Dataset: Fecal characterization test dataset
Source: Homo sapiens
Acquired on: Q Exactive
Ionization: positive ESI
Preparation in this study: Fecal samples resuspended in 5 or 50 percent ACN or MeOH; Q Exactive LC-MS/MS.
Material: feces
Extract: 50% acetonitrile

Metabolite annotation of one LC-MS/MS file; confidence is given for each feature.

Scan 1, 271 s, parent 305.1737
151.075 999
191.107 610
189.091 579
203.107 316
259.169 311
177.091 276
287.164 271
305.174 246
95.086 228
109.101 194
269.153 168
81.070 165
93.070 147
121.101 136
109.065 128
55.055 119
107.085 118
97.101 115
Ion formula C18H25O4+; adduct and structure open. Confidence 1.00.
Assigned peaks: 55.055 C4H7+; 81.070 C6H9+; 93.070 C7H9+; 95.086 C7H11+; 97.101 C7H13+; 107.085 C8H11+; 109.065 C7H9O+; 109.101 C8H13+; 121.101 C9H13+; 151.075 C9H11O2+; 177.091 C11H13O2+; 189.091 C12H13O2+; 191.107 C12H15O2+; 203.107 C13H15O2+; 259.169 C17H23O2+ loss of CH2O2; 269.153 C18H21O2+ loss of 2 H2O; 287.164 C18H23O3+ loss of H2O; 305.174 C18H25O4+ precursor

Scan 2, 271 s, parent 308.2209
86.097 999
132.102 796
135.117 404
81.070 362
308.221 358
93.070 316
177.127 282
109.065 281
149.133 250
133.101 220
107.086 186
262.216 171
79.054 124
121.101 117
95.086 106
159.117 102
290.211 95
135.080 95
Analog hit: JA-L-Ile | CCC=CCC1C(=O)CCC1CC(=O)NC(C(=O)O)C(C)CC | [M+H]+ | delta -15.9949 | -O. (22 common, 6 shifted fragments) Likely C18H29NO3, observed as [M+H]+. Suggests one oxygen fewer (a deoxy form). The link is tentative.
Assigned peaks: 79.054 C6H7+; 81.070 C6H9+; 86.097 C5H12N+; 93.070 C7H9+; 95.086 C7H11+; 107.086 C8H11+; 109.065 C7H9O+; 121.101 C9H13+; 132.102 C6H14NO2+; 133.101 C10H13+; 135.117 C10H15+; 149.133 C11H17+; 159.117 C12H15+; 177.127 C12H17O+; 262.216 C17H28NO+ loss of CH2O2; 290.211 C18H28NO2+ loss of H2O; 308.221 C18H30NO3+ precursor

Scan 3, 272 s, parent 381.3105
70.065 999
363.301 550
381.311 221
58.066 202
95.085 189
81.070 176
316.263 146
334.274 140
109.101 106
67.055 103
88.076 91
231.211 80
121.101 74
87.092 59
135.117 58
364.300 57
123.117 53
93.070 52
Ion C22H41N2O3+, likely [M+H]+ of C22H40N2O3; structure open. Confidence 0.80.
Assigned peaks: 58.066 C3H8N+; 67.055 C5H7+; 70.065 C4H8N+; 81.070 C6H9+; 87.092 C4H11N2+; 88.076 C4H10NO+; 93.070 C7H9+; 95.085 C7H11+; 109.101 C8H13+; 121.101 C9H13+; 123.117 C9H15+; 135.117 C10H15+; 231.211 C17H27+; 316.263 C21H34NO+ loss of CH7NO2; 334.274 C21H36NO2+ loss of CH5NO; 363.301 C22H39N2O2+ loss of H2O; 381.311 C22H41N2O3+ precursor

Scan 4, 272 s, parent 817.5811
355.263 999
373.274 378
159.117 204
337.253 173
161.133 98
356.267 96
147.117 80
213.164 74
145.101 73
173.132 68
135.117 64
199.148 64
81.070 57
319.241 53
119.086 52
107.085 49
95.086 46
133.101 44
Ion formula C48H81O10+; adduct and structure open. Likely class: Steroids and steroid derivatives. Confidence 1.00.
Assigned peaks: 81.070 C6H9+; 95.086 C7H11+; 107.085 C8H11+; 119.086 C9H11+; 133.101 C10H13+; 135.117 C10H15+; 145.101 C11H13+; 147.117 C11H15+; 159.117 C12H15+; 161.133 C12H17+; 173.132 C13H17+; 199.148 C15H19+; 213.164 C16H21+; 319.241 C24H31+; 337.253 C24H33O+; 355.263 C24H35O2+; 373.274 C24H37O3+
Candidates for C24H40O5 [2M+H]+, with the chance of each: Muricholic acid, CC(CCC(=O)O)C1CCC2C3C(O)C(O)C4CC(O)CCC4(C)C3CCC12C, p=30%; none of these, p=70%

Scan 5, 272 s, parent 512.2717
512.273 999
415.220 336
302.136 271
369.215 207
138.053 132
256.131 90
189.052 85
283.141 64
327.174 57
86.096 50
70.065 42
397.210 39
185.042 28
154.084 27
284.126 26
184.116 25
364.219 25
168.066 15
Ion C26H39N3NaO6+, likely [M+Na]+ of C26H39N3O6; structure open. Likely class: Carboxylic acids and derivatives. Confidence 0.96.
Assigned peaks: 70.065 C4H8N+; 86.096 C5H12N+; 138.053 C5H9NNaO2+; 154.084 C6H13NNaO2+; 168.066 C8H10NO3+; 185.042 C6H10NaO5+; 189.052 C9H10NaO3+; 256.131 C14H19NNaO2+; 283.141 C15H20N2NaO2+; 284.126 C15H19NNaO3+; 327.174 C24H23O+; 369.215 C20H30N2NaO3+; 415.220 C21H32N2NaO5+ loss of C5H7NO; 512.273 C26H39N3NaO6+ precursor

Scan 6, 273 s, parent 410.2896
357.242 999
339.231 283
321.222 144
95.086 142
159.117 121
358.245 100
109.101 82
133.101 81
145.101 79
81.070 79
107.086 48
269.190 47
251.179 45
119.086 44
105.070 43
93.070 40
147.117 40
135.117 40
Ion C23H40NO5+, likely [M+NH4]+ of C23H36O5; structure open. Likely class: Steroids and steroid derivatives. Confidence 0.90.
Assigned peaks: 81.070 C6H9+; 93.070 C7H9+; 95.086 C7H11+; 105.070 C8H9+; 107.086 C8H11+; 109.101 C8H13+; 119.086 C9H11+; 133.101 C10H13+; 145.101 C11H13+; 147.117 C11H15+; 159.117 C12H15+; 321.222 C23H29O+ loss of H11NO4; 339.231 C23H31O2+ loss of H9NO3; 357.242 C23H33O3+ loss of 2 H2O + NH3
Candidates for C23H36O5 [M+NH4]+, with the chance of each: CC(CC(=O)O)C1CCC2C3C(O)CC4CC(=O)CCC4(C)C3CC(O)C12C, p=37%; CC12CCC(=O)CC1CC(O)C1C2CC(O)C2(C)C(CCCC(=O)O)CCC12, p=7%; CC(CCC(=O)O)C1CCC2C3C(O)CC4CC(O)CCC4(C)C3CC3OC312, p=6%; 20,22-dihydrodigoxigenin, CC12CCC(O)CC1CCC1C2CC(O)C2(C)C(C3COC(=O)C3)CCC12O, p=4%; none of these, p=46%

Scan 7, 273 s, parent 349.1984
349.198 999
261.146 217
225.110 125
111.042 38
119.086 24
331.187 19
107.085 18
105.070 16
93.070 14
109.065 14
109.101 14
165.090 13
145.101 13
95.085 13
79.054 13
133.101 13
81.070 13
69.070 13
Ion C18H30NaO5+, likely [M+Na]+ of C18H30O5; structure open. Confidence 0.94.
Assigned peaks: 69.070 C5H9+; 79.054 C6H7+; 81.070 C6H9+; 93.070 C7H9+; 95.085 C7H11+; 105.070 C8H9+; 107.085 C8H11+; 109.065 C7H9O+; 109.101 C8H13+; 111.042 C4H8NaO2+; 119.086 C9H11+; 133.101 C10H13+; 145.101 C11H13+; 165.090 C10H13O2+; 225.110 C10H18NaO4+; 261.146 C14H22NaO3+ loss of C4H8O2; 331.187 C18H28NaO4+ loss of H2O; 349.198 C18H30NaO5+ precursor
Candidates for C18H30O5 [M+Na]+, with the chance of each: CCC(O)C1CC(C=CC=CCCCCCCCC(=O)O)OO1, p=9%; none of these, p=91%

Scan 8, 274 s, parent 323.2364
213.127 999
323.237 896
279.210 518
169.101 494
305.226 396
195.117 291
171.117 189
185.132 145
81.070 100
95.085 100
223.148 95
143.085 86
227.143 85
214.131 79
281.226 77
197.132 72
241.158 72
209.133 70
Tentative composition C23H31O+. Confidence 0.69.
Assigned peaks: 81.070 C6H9+; 95.085 C7H11+; 143.085 C11H11+; 169.101 C13H13+; 171.117 C13H15+; 185.132 C14H17+; 195.117 C15H15+; 197.132 C15H17+; 209.133 C16H17+; 213.127 C15H17O+; 223.148 C17H19+; 227.143 C16H19O+ loss of C7H12; 241.158 C17H21O+ loss of C6H10; 279.210 C21H27+ loss of C2H4O; 281.226 C21H29+ loss of C2H2O; 305.226 C23H29+ loss of H2O; 323.237 C23H31O+ precursor

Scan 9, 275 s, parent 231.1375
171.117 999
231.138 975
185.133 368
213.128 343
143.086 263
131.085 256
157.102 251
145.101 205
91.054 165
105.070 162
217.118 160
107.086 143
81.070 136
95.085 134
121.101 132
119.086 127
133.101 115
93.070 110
Ion formula C15H19O2+; adduct and structure open. Confidence 1.00.
Assigned peaks: 81.070 C6H9+; 91.054 C7H7+; 93.070 C7H9+; 95.085 C7H11+; 105.070 C8H9+; 107.086 C8H11+; 119.086 C9H11+; 121.101 C9H13+; 131.085 C10H11+; 133.101 C10H13+ loss of C5H6O2; 143.086 C11H11+ loss of C4H8O2; 145.101 C11H13+ loss of C4H6O2; 157.102 C12H13+ loss of C3H6O2; 171.117 C13H15+ loss of C2H4O2; 185.133 C14H17+ loss of CH2O2; 213.128 C15H17O+ loss of H2O; 231.138 C15H19O2+ precursor

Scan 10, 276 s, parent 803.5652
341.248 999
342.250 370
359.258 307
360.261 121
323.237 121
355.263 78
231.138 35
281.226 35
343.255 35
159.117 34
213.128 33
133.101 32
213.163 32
No annotation.

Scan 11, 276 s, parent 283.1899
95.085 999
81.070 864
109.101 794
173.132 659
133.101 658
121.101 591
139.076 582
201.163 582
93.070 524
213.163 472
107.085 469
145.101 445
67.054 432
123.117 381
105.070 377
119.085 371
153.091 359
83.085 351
Ion formula C16H27O4+; adduct and structure open. Confidence 0.99.
Assigned peaks: 67.054 C5H7+; 81.070 C6H9+; 83.085 C6H11+; 93.070 C7H9+; 95.085 C7H11+; 105.070 C8H9+; 107.085 C8H11+; 109.101 C8H13+; 119.085 C9H11+; 121.101 C9H13+; 123.117 C9H15+; 133.101 C10H13+; 139.076 C8H11O2+; 145.101 C11H13+; 153.091 C9H13O2+; 173.132 C13H17+; 201.163 C15H21+ loss of CH6O4

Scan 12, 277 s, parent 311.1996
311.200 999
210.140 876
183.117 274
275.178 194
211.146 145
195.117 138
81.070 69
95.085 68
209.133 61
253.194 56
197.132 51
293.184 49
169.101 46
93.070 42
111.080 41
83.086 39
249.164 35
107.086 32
Ion formula C21H27O2+; adduct and structure open. Confidence 0.93.
Assigned peaks: 81.070 C6H9+; 83.086 C6H11+; 93.070 C7H9+; 95.085 C7H11+; 111.080 C7H11O+; 169.101 C13H13+; 183.117 C14H15+; 195.117 C15H15+; 197.132 C15H17+; 209.133 C16H17+; 210.140 C16H18+•; 249.164 C19H21+ loss of C2H6O2; 253.194 C19H25+ loss of C2H2O2; 275.178 C21H23+ loss of 2 H2O; 311.200 C21H27O2+ precursor

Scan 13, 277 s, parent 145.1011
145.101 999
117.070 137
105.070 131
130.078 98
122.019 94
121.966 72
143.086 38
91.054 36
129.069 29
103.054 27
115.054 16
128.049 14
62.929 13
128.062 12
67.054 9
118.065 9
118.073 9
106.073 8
Ion formula C11H13+; adduct and structure open. Confidence 1.00.
Assigned peaks: 67.054 C5H7+ loss of C6H6; 91.054 C7H7+ loss of C4H6; 103.054 C8H7+ loss of C3H6; 105.070 C8H9+ loss of C3H4; 115.054 C9H7+ loss of C2H6; 117.070 C9H9+ loss of C2H4; 129.069 C10H9+ loss of CH4; 130.078 C10H10+•; 145.101 C11H13+ precursor

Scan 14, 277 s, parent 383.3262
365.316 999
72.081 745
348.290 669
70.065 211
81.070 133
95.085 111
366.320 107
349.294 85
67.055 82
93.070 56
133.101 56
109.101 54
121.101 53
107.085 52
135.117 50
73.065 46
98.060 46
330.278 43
Ion C22H43N2O3+, likely [M+H]+ of C22H42N2O3; structure open. Confidence 0.98.
Assigned peaks: 67.055 C5H7+; 70.065 C4H8N+; 72.081 C4H10N+; 73.065 C4H9O+; 81.070 C6H9+; 93.070 C7H9+; 95.085 C7H11+; 98.060 C5H8NO+; 107.085 C8H11+; 109.101 C8H13+; 121.101 C9H13+; 133.101 C10H13+; 135.117 C10H15+; 330.278 C22H36NO+ loss of 2 H2O + NH3; 348.290 C22H38NO2+ loss of H2O + NH3; 365.316 C22H41N2O2+ loss of H2O

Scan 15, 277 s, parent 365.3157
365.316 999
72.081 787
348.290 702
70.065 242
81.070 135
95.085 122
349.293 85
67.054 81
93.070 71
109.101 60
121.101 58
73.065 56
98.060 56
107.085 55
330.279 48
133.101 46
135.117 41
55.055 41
Ion formula C22H41N2O2+; adduct and structure open. Confidence 0.99.
Assigned peaks: 55.055 C4H7+; 67.054 C5H7+; 70.065 C4H8N+; 72.081 C4H10N+; 73.065 C4H9O+; 81.070 C6H9+; 93.070 C7H9+; 95.085 C7H11+; 98.060 C5H8NO+; 107.085 C8H11+; 109.101 C8H13+; 121.101 C9H13+; 133.101 C10H13+; 135.117 C10H15+; 330.279 C22H36NO+ loss of H2O + NH3; 348.290 C22H38NO2+ loss of NH3; 365.316 C22H41N2O2+ precursor

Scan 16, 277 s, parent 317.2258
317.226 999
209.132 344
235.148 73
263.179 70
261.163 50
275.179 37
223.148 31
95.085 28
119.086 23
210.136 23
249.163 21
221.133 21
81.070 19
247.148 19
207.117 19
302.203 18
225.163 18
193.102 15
Tentative composition C24H29+. Confidence 0.52.
Assigned peaks: 81.070 C6H9+; 95.085 C7H11+; 119.086 C9H11+; 193.102 C15H13+; 207.117 C16H15+; 209.132 C16H17+; 221.133 C17H17+ loss of C7H12; 223.148 C17H19+ loss of C7H10; 225.163 C17H21+ loss of C7H8; 235.148 C18H19+ loss of C6H10; 247.148 C19H19+ loss of C5H10; 249.163 C19H21+ loss of C5H8; 261.163 C20H21+ loss of C4H8; 263.179 C20H23+ loss of C4H6; 275.179 C21H23+ loss of C3H6; 317.226 C24H29+ precursor

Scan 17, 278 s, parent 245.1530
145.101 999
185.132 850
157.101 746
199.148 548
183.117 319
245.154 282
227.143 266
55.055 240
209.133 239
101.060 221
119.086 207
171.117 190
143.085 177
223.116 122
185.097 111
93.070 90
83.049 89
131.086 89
Ion formula C16H21O2+; adduct and structure open. Confidence 0.99.
Assigned peaks: 55.055 C4H7+; 83.049 C5H7O+; 93.070 C7H9+; 101.060 C5H9O2+; 119.086 C9H11+; 131.086 C10H11+; 143.085 C11H11+; 145.101 C11H13+; 157.101 C12H13+ loss of C4H8O2; 171.117 C13H15+ loss of C3H6O2; 183.117 C14H15+ loss of C2H6O2; 185.097 C13H13O+ loss of C3H8O; 185.132 C14H17+ loss of C2H4O2; 199.148 C15H19+ loss of CH2O2; 209.133 C16H17+ loss of 2 H2O; 227.143 C16H19O+ loss of H2O; 245.154 C16H21O2+ precursor

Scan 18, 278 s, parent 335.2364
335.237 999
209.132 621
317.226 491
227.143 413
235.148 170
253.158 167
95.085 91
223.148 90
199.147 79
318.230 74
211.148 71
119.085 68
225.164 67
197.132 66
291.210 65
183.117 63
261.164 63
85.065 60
Tentative composition C24H31O+. Confidence 0.85.
Assigned peaks: 85.065 C5H9O+; 95.085 C7H11+; 119.085 C9H11+; 183.117 C14H15+; 197.132 C15H17+; 199.147 C15H19+; 209.132 C16H17+; 211.148 C16H19+; 223.148 C17H19+; 225.164 C17H21+; 227.143 C16H19O+; 235.148 C18H19+; 253.158 C18H21O+ loss of C6H10; 261.164 C20H21+ loss of C4H10O; 291.210 C22H27+ loss of C2H4O; 317.226 C24H29+ loss of H2O; 335.237 C24H31O+ precursor

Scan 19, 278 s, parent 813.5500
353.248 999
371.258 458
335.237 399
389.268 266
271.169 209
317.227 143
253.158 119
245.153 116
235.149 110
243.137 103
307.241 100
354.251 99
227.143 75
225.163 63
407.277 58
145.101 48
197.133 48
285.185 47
Ion formula C48H77O10+; adduct and structure open. Likely class: Steroids and steroid derivatives. Confidence 1.00.
Assigned peaks: 145.101 C11H13+; 197.133 C15H17+; 225.163 C17H21+; 227.143 C16H19O+; 235.149 C18H19+; 243.137 C16H19O2+; 245.153 C16H21O2+; 253.158 C18H21O+; 271.169 C18H23O2+; 285.185 C19H25O2+; 307.241 C23H31+; 317.227 C24H29+; 335.237 C24H31O+; 353.248 C24H33O2+; 371.258 C24H35O3+; 389.268 C24H37O4+; 407.277 C24H39O5+
Candidates for C24H38O5 [2M+H]+, with the chance of each: 3-alpha-7-beta-12-keto, CC(CCC(=O)O)C1CCC2C3C(O)CC4CC(O)CCC4(C)C3CC(=O)C12C, p=30%; none of these, p=70%

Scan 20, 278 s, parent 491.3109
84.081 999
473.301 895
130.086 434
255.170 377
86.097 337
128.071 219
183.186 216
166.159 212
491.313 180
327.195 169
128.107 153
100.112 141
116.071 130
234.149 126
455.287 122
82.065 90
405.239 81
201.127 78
Tentative composition C27H43N2O6+. Confidence 0.77.
Assigned peaks: 82.065 C5H8N+; 84.081 C5H10N+; 86.097 C5H12N+; 100.112 C6H14N+; 116.071 C5H10NO2+; 128.071 C6H10NO2+; 128.107 C7H14NO+; 130.086 C6H12NO2+; 166.159 C11H20N+; 183.186 C11H23N2+; 201.127 C14H17O+; 234.149 C14H20NO2+; 255.170 C13H23N2O3+; 327.195 C21H27O3+; 405.239 C22H33N2O5+ loss of C5H10O; 473.301 C27H41N2O5+ loss of H2O; 491.313 C27H43N2O6+ precursor

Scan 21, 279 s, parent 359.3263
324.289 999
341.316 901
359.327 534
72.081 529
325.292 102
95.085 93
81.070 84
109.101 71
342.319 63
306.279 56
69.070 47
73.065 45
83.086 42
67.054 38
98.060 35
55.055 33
Ion C20H43N2O3+, likely [M+H]+ of C20H42N2O3; structure open. Confidence 1.00.
Assigned peaks: 69.070 C5H9+; 72.081 C4H10N+; 73.065 C4H9O+; 81.070 C6H9+; 83.086 C6H11+; 95.085 C7H11+; 109.101 C8H13+; 306.279 C20H36NO+ loss of 2 H2O + NH3; 324.289 C20H38NO2+ loss of H2O + NH3; 341.316 C20H41N2O2+ loss of H2O; 359.327 C20H43N2O3+ precursor
Candidates for C20H42N2O3 [M+H]+, with the chance of each: NCCCCNC(=O)CCCCCCCCC(O)CCCCCCO (in silico), p=9%; NCCCCNC(=O)CCCCCCCC(O)CCCCCCCO (in silico), p=7%; none of these, p=84%

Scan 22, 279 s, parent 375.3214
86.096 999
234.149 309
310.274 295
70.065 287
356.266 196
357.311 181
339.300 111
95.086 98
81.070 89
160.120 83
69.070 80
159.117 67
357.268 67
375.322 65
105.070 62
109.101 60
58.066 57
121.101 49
Ion formula C20H43N2O4+; adduct and structure open. Confidence 0.94.
Assigned peaks: 58.066 C3H8N+; 69.070 C5H9+; 70.065 C4H8N+; 81.070 C6H9+; 86.096 C5H12N+; 95.086 C7H11+; 105.070 C8H9+; 109.101 C8H13+; 121.101 C9H13+; 159.117 C12H15+; 310.274 C19H36NO2+ loss of CH7NO2; 339.300 C20H39N2O2+ loss of 2 H2O; 357.311 C20H41N2O3+ loss of H2O; 375.322 C20H43N2O4+ precursor

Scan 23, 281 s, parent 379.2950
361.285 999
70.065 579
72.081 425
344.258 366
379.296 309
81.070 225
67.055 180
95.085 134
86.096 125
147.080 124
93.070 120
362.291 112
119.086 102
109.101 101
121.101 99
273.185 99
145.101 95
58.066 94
Tentative composition C22H39N2O3+. Confidence 0.89.
Assigned peaks: 58.066 C3H8N+; 67.055 C5H7+; 70.065 C4H8N+; 72.081 C4H10N+; 81.070 C6H9+; 86.096 C5H12N+; 93.070 C7H9+; 95.085 C7H11+; 109.101 C8H13+; 119.086 C9H11+; 121.101 C9H13+; 145.101 C11H13+; 147.080 C10H11O+; 344.258 C22H34NO2+ loss of H2O + NH3; 361.285 C22H37N2O2+ loss of H2O; 379.296 C22H39N2O3+ precursor

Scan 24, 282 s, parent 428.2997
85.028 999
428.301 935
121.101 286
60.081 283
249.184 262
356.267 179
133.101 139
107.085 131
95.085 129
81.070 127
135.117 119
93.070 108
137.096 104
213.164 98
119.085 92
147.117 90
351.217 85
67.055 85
Lipid: CAR 16:2;O2 (C23H41NO6, [M+H]+).
Assigned peaks: 60.081 C3H10N+; 67.055 C5H7+; 81.070 C6H9+; 85.028 C4H5O2+; 93.070 C7H9+; 95.085 C7H11+; 107.085 C8H11+; 119.085 C9H11+; 121.101 C9H13+; 133.101 C10H13+; 135.117 C10H15+; 137.096 C9H13O+; 147.117 C11H15+; 213.164 C16H21+; 249.184 C16H25O2+; 351.217 C20H31O5+ loss of C3H11NO; 428.301 C23H42NO6+ precursor

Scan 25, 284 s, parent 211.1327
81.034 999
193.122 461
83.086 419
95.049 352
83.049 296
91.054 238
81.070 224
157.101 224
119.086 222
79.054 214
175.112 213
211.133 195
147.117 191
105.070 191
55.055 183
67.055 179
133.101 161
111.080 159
Level 3: related to the [M+H-H2O]+ ion of Dodecanedioic acid, O=C(O)CCCCCCCCCCC(=O)O, with -H2 (-2.0157 Da). (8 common, 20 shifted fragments) That gives C12H19O3+. The scaffold is a hypothesis.
Assigned peaks: 55.055 C4H7+; 67.055 C5H7+; 79.054 C6H7+; 81.034 C5H5O+; 81.070 C6H9+; 83.049 C5H7O+; 83.086 C6H11+; 91.054 C7H7+; 95.049 C6H7O+; 105.070 C8H9+; 111.080 C7H11O+; 119.086 C9H11+ loss of C3H8O3; 133.101 C10H13+ loss of C2H6O3; 147.117 C11H15+ loss of CH2O2 + H2O; 157.101 C12H13+ loss of 3 H2O; 211.133 C12H19O3+ precursor

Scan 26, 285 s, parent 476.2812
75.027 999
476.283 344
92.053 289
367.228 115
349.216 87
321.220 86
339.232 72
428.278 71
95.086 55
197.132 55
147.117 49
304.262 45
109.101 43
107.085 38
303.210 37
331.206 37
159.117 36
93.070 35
Ion C27H42NO4S+, likely [M+H]+ of C27H41NO4S; structure open. Likely class: Steroids and steroid derivatives. Confidence 0.91.
Assigned peaks: 75.027 C3H7S+; 92.053 C3H10NS+; 95.086 C7H11+; 109.101 C8H13+; 147.117 C11H15+; 197.132 C15H17+; 304.262 C20H34NO+; 321.220 C23H29O+; 339.232 C23H31O2+; 349.216 C24H29O2+; 367.228 C24H31O3+; 428.278 C26H38NO4+ loss of CH4S; 476.283 C27H42NO4S+ precursor
Candidates for C27H41NO4S [M+H]+, with the chance of each: CSCCNC(=O)CCC(C)C1CCC2C3CC(=O)C4CC(=O)CCC4(C)C3CC(=O)C12C (in silico), p=17%; CSCCNC(=O)CCC(C)C1CCC2C3C(=O)CC4CC(=O)CCC4(C)C3CC(=O)C12C (in silico), p=6%; none of these, p=77%

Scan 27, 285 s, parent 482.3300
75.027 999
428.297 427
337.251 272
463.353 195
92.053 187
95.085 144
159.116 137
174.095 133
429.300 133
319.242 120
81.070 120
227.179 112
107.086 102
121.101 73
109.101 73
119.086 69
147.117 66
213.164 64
Ion C27H48NO4S+, likely [M+H]+ of C27H47NO4S; structure open. Likely class: Steroids and steroid derivatives. Confidence 0.94.
Assigned peaks: 75.027 C3H7S+; 81.070 C6H9+; 92.053 C3H10NS+; 95.085 C7H11+; 107.086 C8H11+; 109.101 C8H13+; 119.086 C9H11+; 121.101 C9H13+; 147.117 C11H15+; 159.116 C12H15+; 174.095 C8H16NOS+; 213.164 C16H21+; 227.179 C17H23+; 319.242 C24H31+; 337.251 C24H33O+; 428.297 C27H42NOS+ loss of 3 H2O
Candidates for C27H47NO4S [M+H]+, with the chance of each: CSCCNC(=O)CCC(C)C1CCC2C3C(O)CC4CC(O)CCC4(C)C3CC(O)C12C, p=45%; CSCCNC(=O)CCC(C)C1CCC2C3C(O)C(O)C4CC(O)CCC4(C)C3CCC12C, p=14%; CSCCNC(=O)CCC(C)C1C(O)CC2C3C(O)CC4CC(O)CCC4(C)C3CCC21C (in silico), p=3%; none of these, p=38%

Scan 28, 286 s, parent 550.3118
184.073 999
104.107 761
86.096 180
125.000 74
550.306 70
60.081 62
Ion formula C26H49NO9P+; adduct and structure open. Likely class: Glycerophospholipids. Confidence 0.93.
Assigned peaks: 60.081 C3H10N+; 86.096 C5H12N+; 104.107 C5H14NO+; 125.000 C2H6O4P+; 184.073 C5H15NO4P+

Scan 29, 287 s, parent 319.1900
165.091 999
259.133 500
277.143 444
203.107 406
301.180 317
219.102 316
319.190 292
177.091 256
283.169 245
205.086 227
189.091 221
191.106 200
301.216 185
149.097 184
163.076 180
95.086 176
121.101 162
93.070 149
Ion formula C19H27O4+; adduct and structure open. Confidence 1.00.
Assigned peaks: 93.070 C7H9+; 95.086 C7H11+; 121.101 C9H13+; 149.097 C10H13O+; 163.076 C10H11O2+; 165.091 C10H13O2+; 177.091 C11H13O2+; 189.091 C12H13O2+; 191.106 C12H15O2+; 203.107 C13H15O2+; 205.086 C12H13O3+; 219.102 C13H15O3+; 259.133 C16H19O3+ loss of C3H8O; 277.143 C16H21O4+ loss of C3H6; 283.169 C19H23O2+ loss of 2 H2O; 301.180 C19H25O3+ loss of H2O; 319.190 C19H27O4+ precursor
